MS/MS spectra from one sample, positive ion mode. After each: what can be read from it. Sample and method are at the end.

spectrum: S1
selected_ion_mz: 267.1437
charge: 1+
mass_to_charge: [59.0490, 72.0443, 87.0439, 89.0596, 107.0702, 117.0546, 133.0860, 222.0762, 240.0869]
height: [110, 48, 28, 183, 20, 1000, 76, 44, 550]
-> Fragment formulas: 117.0546 C5H9O3+, 89.0596 C4H9O2+. Likely formula C11H22O7 ([M+H]+, ion C11H23O7+). Eluted at 268 s.
Candidates for C11H22O7 [M+H]+, with the chance of each: COC(=O)COCCOCCOCCOCCO (0.26); not listed (0.74)

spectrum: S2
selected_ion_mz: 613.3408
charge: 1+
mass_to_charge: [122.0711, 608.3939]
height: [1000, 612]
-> C26H54O14, seen as [M+Na]+; assigned to HO-PEG13-OH, OCCOCCOCCOCCOCCOCCOCCOCCOCCOCCOCCOCCOCCO. Another ion of the same compound would help confirm this. Eluted at 431 s.

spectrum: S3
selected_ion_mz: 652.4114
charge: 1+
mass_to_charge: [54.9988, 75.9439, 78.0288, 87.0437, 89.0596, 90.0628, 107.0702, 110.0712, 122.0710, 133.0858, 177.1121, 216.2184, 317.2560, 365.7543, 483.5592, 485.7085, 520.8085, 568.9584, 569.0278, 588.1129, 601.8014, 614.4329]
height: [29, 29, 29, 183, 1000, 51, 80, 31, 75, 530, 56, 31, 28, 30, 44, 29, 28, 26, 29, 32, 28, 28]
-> Composition C28H62NO15+; not identified further. Another ion of the same compound would help confirm this. Eluted at 451 s.

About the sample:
Source given for the study: environmental samples
Acquired on: Q Exactive
Preparation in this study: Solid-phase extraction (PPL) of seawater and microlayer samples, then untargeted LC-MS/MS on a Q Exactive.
Setting: seaspray mesocosm
Material: total organic matter
Extract: solid-phase extraction (PPL)
Title: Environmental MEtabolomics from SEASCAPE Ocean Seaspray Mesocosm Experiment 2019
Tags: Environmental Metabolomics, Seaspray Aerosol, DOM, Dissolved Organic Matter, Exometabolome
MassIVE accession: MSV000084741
